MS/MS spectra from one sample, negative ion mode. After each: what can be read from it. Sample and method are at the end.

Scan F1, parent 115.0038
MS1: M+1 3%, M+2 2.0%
71.014[100%] "C3H3O2-"
115.004[20%] "precursor"
Result: Composition C4H3O4-; not identified further. (p = 1.00). Eluted at 0.9 min. Energy setting: 77.

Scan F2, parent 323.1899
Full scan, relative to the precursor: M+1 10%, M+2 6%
59.014[6%] "C2H3O2-"
61.988[5%]
227.202[100%] "C14H27O2-"
241.218[15%] "C15H29O2-"
Result: Best formula C15H32O5S as [M-H]-; not identified further. Eluted at 0.9 min. Energy setting: 77.

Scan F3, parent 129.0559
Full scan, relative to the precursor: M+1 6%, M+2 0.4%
42.028[1%]
48.899[1%]
57.026[1%]
60.009[1%]
84.943[2%]
85.030[12%] "C4H5O2-"
101.061[4%] "C5H9O2-"
129.056[100%] "precursor"
Result: Composition C6H9O3-; not identified further. (p = 1.00). Eluted at 1.0 min. Energy setting: 77.

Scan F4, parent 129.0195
45.993[4%]
84.943[7%]
85.030[100%] "C4H5O2-"
101.061[5%]
129.019[18%] "precursor"
Result: Likely formula C5H6O4 ([M-H]-, ion C5H5O4-). (p = 1.00). Eluted at 1.0 min. Energy setting: 77.
Ranked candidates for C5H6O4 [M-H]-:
Itaconic acid, C=C(CC(=O)O)C(=O)O, p=34%
none of these, p=66%

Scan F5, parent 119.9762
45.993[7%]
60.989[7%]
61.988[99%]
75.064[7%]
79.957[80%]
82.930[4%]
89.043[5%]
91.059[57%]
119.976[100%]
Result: Composition C2H2NO3S-; not identified further. (p = 0.99). Eluted at 1.2 min. Energy setting: 77.

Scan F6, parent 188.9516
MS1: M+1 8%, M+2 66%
144.962[100%] "C6H3Cl2-"
188.952[5%] "precursor"
Result: Likely formula C7H4Cl2O2 ([M-H]-, ion C7H3Cl2O2-). (p = 0.97). Eluted at 1.2 min. Energy setting: 77.
Ranked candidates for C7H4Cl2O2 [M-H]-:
2,4-Dichlorobenzoic acid, O=C(O)c1ccc(Cl)cc1Cl, p=41%
3,4-dichlorobenzoic acid, O=C(O)c1ccc(Cl)c(Cl)c1, p=15%
2,5-dichlorobenzoic acid, O=C(O)c1cc(Cl)ccc1Cl, p=12%
none of these, p=32%

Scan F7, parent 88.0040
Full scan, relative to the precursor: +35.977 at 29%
43.019[2%]
45.993[3%]
60.009[4%] "CH2NO2-"
60.993[13%] "CHO3-"
88.004[100%] "precursor"
Result: Composition C2H2NO3-; not identified further. (p = 1.00). Eluted at 1.2 min. Energy setting: 77.

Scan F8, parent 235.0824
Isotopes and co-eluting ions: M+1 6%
59.014[100%] "C2H3O2-"
61.988[4%]
Result: Composition C9H15O7-; not identified further. (p = 0.98). Eluted at 1.2 min. Energy setting: 77.

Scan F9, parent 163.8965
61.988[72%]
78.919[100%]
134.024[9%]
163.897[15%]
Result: Unknown. Eluted at 1.2 min. Energy setting: 77.

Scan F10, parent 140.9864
59.014[100%] "C2H3O2-"
79.957[10%]
96.960[4%]
122.976[15%] "C2H3O4S-"
140.986[17%] "precursor"
Result: Composition C2H5O5S-; not identified further. Likely class: Organic sulfonic acids and derivatives. (p = 1.00). Eluted at 1.2 min. Energy setting: 77.

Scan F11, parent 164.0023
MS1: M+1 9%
43.019[6%] "C2H3O-"
59.014[4%] "C2H3O2-"
61.988[3%]
66.010[2%]
78.919[3%]
79.957[33%]
80.965[40%] "HO3S-"
90.010[3%]
92.051[2%]
100.040[12%] "C4H6NO2-"
107.013[2%]
117.021[2%]
117.919[1%]
120.046[4%]
134.024[15%]
164.002[100%] "precursor"
Result: Likely formula C4H7NO4S ([M-H]-, ion C4H6NO4S-). (p = 0.98). Eluted at 1.3 min. Energy setting: 77.

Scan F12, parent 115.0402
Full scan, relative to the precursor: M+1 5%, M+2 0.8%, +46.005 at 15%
41.003[3%] "C2HO-"
42.007[2%]
43.010[2%]
71.014[6%] "C3H3O2-"
71.050[1%] "C4H7O-"
87.045[11%] "C4H7O2-"
97.931[3%]
115.040[100%] "precursor"
Result: Composition C5H7O3-; not identified further. (p = 1.00). Eluted at 1.4 min. Energy setting: 77.

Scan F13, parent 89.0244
41.003[5%] "C2HO-"
43.019[15%] "C2H3O-"
59.014[23%] "C2H3O2-"
71.014[3%] "C3H3O2-"
87.009[1%]
89.024[100%] "precursor"
Result: Composition C3H5O3-; not identified further. (p = 1.00). Eluted at 1.4 min. Energy setting: 77.

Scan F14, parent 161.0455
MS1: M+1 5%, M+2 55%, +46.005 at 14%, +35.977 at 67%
55.019[100%] "C3H3O-"
59.014[3%]
66.010[4%]
69.035[8%] "C4H5O-"
71.014[4%] "C3H3O2-"
72.993[37%] "C2HO3-"
85.030[71%] "C4H5O2-"
99.926[4%]
101.924[3%]
103.040[17%] "C4H7O3-"
108.046[10%]
115.921[14%]
131.035[4%] "C5H7O4-"
161.045[32%] "precursor"
Result: Composition C6H9O5-; not identified further. (p = 1.00). Eluted at 1.4 min. Energy setting: 77.

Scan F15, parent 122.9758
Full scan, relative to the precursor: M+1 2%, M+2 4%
79.957[94%]
94.981[45%] "CH3O3S-"
122.976[100%] "precursor"
Result: Likely formula C2H4O4S ([M-H]-, ion C2H3O4S-). Likely class: Organic sulfonic acids and derivatives. (p = 1.00). Eluted at 1.4 min. Energy setting: 77.
Ranked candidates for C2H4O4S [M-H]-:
Sulfoacetaldehyde, O=CCS(=O)(=O)O, p=48%
oxirane-2-sulfonic acid, O=S(=O)(O)C1CO1, p=4%
none of these, p=48%

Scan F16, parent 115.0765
41.003[1%] "C2HO-"
42.007[1%]
43.010[2%]
71.014[3%] "C3H3O2-"
79.050[1%]
87.009[1%]
87.045[5%] "C4H7O2-"
97.931[1%]
115.077[100%] "precursor"
Result: Likely formula C6H12O2 ([M-H]-, ion C6H11O2-). Likely class: Fatty Acyls. (p = 0.98). Eluted at 1.4 min. Energy setting: 77.
Ranked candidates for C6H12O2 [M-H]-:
2,2-dimethylbutyric acid, CCC(C)(C)C(=O)O, p=44%
hexanoate, CCCCCC(=O)O, p=19%
2-ethylbutyric acid, CCC(CC)C(=O)O, p=10%
2-Methylvaleric Acid, CCCC(C)C(=O)O, p=4%
4-Methylvaleric acid, CC(C)CCC(=O)O, p=3%
none of these, p=20%

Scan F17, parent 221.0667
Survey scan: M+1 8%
55.019[19%] "C3H3O-"
59.014[100%] "C2H3O2-"
61.988[81%]
62.904[4%]
64.015[4%]
72.993[9%] "C2HO3-"
75.108[4%]
78.004[4%]
79.958[7%]
80.965[13%]
85.030[34%] "C4H5O2-"
103.040[13%] "C4H7O3-"
120.057[15%]
155.133[4%]
159.886[6%]
161.046[77%] "C6H9O5-"
178.984[4%]
203.002[4%]
Result: Composition C8H13O7-; not identified further. (p = 0.99). Eluted at 1.4 min. Energy setting: 77.

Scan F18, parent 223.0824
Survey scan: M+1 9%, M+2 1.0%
59.014[100%] "C2H3O2-"
Result: Composition C8H15O7-; not identified further. (p = 0.97). Eluted at 1.4 min. Energy setting: 77.

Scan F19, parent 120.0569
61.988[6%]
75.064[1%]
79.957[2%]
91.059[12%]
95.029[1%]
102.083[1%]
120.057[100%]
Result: Not annotated. Eluted at 1.5 min. Energy setting: 77.

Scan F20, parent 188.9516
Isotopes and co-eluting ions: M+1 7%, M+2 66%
144.962[100%] "C6H3Cl2-"
Result: Likely formula C7H4Cl2O2 ([M-H]-, ion C7H3Cl2O2-). (p = 0.99). Eluted at 1.6 min. Energy setting: 77.
Ranked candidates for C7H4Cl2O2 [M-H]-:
2,4-Dichlorobenzoic acid, O=C(O)c1ccc(Cl)cc1Cl, p=41%
3,4-dichlorobenzoic acid, O=C(O)c1ccc(Cl)c(Cl)c1, p=13%
2,5-dichlorobenzoic acid, O=C(O)c1cc(Cl)ccc1Cl, p=12%
none of these, p=34%

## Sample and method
Source: Mus musculus
Mass spectrometer: Thermo orbitrap exploris 240
Preparation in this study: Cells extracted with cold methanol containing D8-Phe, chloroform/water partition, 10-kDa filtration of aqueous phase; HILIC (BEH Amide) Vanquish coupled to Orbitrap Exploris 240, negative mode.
Material: differentiated brown adipocytes
Treatment: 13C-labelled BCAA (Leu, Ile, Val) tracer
Time: 6 h
Genotype: MBC knockout
Run details: Cell
Title: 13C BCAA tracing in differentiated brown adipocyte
